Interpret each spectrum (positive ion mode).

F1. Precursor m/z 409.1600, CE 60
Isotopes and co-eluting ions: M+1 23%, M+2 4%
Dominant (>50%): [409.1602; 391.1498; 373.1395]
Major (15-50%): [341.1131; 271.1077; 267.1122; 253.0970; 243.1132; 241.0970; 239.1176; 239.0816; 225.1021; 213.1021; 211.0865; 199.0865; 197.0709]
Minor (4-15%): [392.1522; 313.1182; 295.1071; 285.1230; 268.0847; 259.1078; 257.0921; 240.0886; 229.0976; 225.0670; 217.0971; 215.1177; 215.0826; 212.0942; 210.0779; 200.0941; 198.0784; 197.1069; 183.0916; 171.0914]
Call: Ion C19H25N2O8+, likely [M+H]+ of C19H24N2O8; structure open. tR 4.2 min.
Peaks: 409.1602 C19H25N2O8+ (precursor) | 391.1498 C19H23N2O7+ (H2O lost) | 373.1395 C19H21N2O6+ (2 H2O lost) | 341.1131 C18H17N2O5+ (CH8O3 lost) | 313.1182 C17H17N2O4+ (C2H8O4 lost) | 295.1071 C17H15N2O3+ | 285.1230 C16H17N2O3+ | 271.1077 C15H15N2O3+ | 267.1122 C16H15N2O2+ | 259.1078 C14H15N2O3+ | 257.0921 C14H13N2O3+ | 243.1132 C14H15N2O2+ | 241.0970 C14H13N2O2+ | 240.0886 C14H12N2O2+• | 239.1176 C15H15N2O+ | 229.0976 C13H13N2O2+ | 225.1021 C14H13N2O+ | 217.0971 C12H13N2O2+ | 215.1177 C13H15N2O+ | 213.1021 C13H13N2O+ | 212.0942 C13H12N2O+• | 211.0865 C13H11N2O+ | 210.0779 C13H10N2O+• | 200.0941 C12H12N2O+• | 199.0865 C12H11N2O+ | 198.0784 C12H10N2O+• | 197.1069 C13H13N2+ | 197.0709 C12H9N2O+ | 183.0916 C12H11N2+ | 171.0914 C11H11N2+

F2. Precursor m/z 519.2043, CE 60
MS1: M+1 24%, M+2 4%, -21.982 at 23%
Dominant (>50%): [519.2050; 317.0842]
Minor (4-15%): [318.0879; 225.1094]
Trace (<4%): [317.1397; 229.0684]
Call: The ion is C21H36NaO13+. tR 4.3 min.
Peaks: 519.2050 C21H36NaO13+ (precursor) | 317.0842 C11H18NaO9+ | 225.1094 C10H18NaO4+

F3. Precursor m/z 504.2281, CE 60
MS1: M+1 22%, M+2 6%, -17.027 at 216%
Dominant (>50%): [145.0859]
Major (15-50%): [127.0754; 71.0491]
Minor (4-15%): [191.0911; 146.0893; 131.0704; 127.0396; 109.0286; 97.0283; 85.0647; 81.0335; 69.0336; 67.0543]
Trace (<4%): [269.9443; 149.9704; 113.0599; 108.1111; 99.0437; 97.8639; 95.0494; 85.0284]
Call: Ion C19H38NO14+, likely [M+NH4]+ of C19H34O14; structure open. tR 4.3 min.
Peaks: 191.0911 C8H15O5+ | 145.0859 C7H13O3+ | 131.0704 C6H11O3+ | 127.0754 C7H11O2+ | 127.0396 C6H7O3+ | 109.0286 C6H5O2+ | 97.0283 C5H5O2+ | 85.0647 C5H9O+ | 81.0335 C5H5O+ | 71.0491 C4H7O+ | 69.0336 C4H5O+ | 67.0543 C5H7+

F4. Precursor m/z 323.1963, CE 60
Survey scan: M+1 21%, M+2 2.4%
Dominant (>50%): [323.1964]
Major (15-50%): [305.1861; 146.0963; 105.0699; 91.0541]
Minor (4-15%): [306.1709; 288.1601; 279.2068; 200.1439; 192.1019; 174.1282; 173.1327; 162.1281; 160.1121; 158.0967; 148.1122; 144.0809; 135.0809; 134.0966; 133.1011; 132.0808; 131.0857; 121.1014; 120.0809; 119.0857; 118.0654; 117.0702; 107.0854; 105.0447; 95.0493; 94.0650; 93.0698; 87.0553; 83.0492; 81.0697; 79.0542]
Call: Tentative composition C17H27N2O4+. tR 4.3 min.
Candidates for C17H26N2O4 [M+H]+, with the chance of each: 0.15 exo-BCN-Lysine, NC(CCCCNC(=O)OCC1C2CCC#CCCC21)C(=O)O | 0.85 other
Peaks: 323.1964 C17H27N2O4+ (precursor) | 305.1861 C17H25N2O3+ (H2O lost) | 288.1601 C17H22NO3+ (H2O + NH3 lost) | 279.2068 C16H27N2O2+ (CO2 lost) | 200.1439 C14H18N+ | 192.1019 C11H14NO2+ | 174.1282 C12H16N+ | 173.1327 C13H17+ | 162.1281 C11H16N+ | 160.1121 C11H14N+ | 158.0967 C11H12N+ | 148.1122 C10H14N+ | 146.0963 C10H12N+ | 144.0809 C10H10N+ | 135.0809 C9H11O+ | 134.0966 C9H12N+ | 133.1011 C10H13+ | 132.0808 C9H10N+ | 131.0857 C10H11+ | 121.1014 C9H13+ | 120.0809 C8H10N+ | 119.0857 C9H11+ | 118.0654 C8H8N+ | 117.0702 C9H9+ | 107.0854 C8H11+ | 105.0699 C8H9+ | 105.0447 C6H5N2+ | 95.0493 C6H7O+ | 94.0650 C6H8N+ | 93.0698 C7H9+ | 91.0541 C7H7+ | 87.0553 C3H7N2O+ | 83.0492 C5H7O+ | 81.0697 C6H9+ | 79.0542 C6H7+

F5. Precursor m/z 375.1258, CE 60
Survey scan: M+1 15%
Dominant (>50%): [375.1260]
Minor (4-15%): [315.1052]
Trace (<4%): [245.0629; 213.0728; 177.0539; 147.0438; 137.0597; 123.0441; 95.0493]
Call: Ion C14H24NaO10+, likely [M+Na]+ of C14H24O10; structure open. tR 4.3 min.
Peaks: 375.1260 C14H24NaO10+ (precursor) | 315.1052 C12H20NaO8+ (C2H4O2 lost) | 245.0629 C8H14NaO7+ | 213.0728 C8H14NaO5+ | 177.0539 C10H9O3+ | 147.0438 C9H7O2+ | 137.0597 C8H9O2+ | 123.0441 C7H7O2+ | 95.0493 C6H7O+

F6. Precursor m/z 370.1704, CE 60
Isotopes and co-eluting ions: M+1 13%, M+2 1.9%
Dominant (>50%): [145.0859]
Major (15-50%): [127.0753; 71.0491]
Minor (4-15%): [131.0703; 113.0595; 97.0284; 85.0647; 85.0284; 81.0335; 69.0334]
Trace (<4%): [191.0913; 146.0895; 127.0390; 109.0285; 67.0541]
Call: Ion C14H28NO10+, likely [M+NH4]+ of C14H24O10; structure open. Likely class: Fatty Acyls. tR 4.3 min.
Peaks: 145.0859 C7H13O3+ | 131.0703 C6H11O3+ | 127.0753 C7H11O2+ | 113.0595 C6H9O2+ | 97.0284 C5H5O2+ | 85.0647 C5H9O+ | 85.0284 C4H5O2+ | 81.0335 C5H5O+ | 71.0491 C4H7O+ | 69.0334 C4H5O+

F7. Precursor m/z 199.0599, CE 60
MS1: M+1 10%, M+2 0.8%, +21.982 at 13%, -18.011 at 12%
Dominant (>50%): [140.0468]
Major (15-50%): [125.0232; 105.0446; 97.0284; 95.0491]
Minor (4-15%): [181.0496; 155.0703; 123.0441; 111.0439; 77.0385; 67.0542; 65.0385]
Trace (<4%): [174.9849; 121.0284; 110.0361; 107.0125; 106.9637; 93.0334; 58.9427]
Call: C9H10O5, [M+H]+: Syringic acid or an isomer (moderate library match). COc1cc(C(=O)O)cc(OC)c1O. (Benzenoids / Benzene and substituted derivatives). tR 4.3 min.
Peaks: 181.0496 C9H9O4+ (H2O lost) | 155.0703 C8H11O3+ (CO2 lost) | 140.0468 C7H8O3+• | 125.0232 C6H5O3+ (C3H6O2 lost) | 123.0441 C7H7O2+ (C2H4O3 lost) | 121.0284 C7H5O2+ (C2H6O3 lost) | 111.0439 C6H7O2+ (C3H4O3 lost) | 97.0284 C5H5O2+ | 95.0491 C6H7O+ | 93.0334 C6H5O+ | 77.0385 C6H5+ | 67.0542 C5H7+ | 65.0385 C5H5+

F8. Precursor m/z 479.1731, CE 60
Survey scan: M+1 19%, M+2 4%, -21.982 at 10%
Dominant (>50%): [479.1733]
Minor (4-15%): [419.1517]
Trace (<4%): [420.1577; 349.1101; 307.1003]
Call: Ion C18H32NaO13+, likely [M+Na]+ of C18H32O13; structure open. tR 4.4 min.
Peaks: 479.1733 C18H32NaO13+ (precursor) | 419.1517 C16H28NaO11+ (C2H4O2 lost) | 349.1101 C12H22NaO10+ | 307.1003 C10H20NaO9+

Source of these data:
Species: Quercus ilex
Instrument: Thermo Q Exactive Orbitrap
Method: positive mode
Treatment: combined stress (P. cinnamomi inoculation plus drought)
Material: leaf
Time: day 12
Sample: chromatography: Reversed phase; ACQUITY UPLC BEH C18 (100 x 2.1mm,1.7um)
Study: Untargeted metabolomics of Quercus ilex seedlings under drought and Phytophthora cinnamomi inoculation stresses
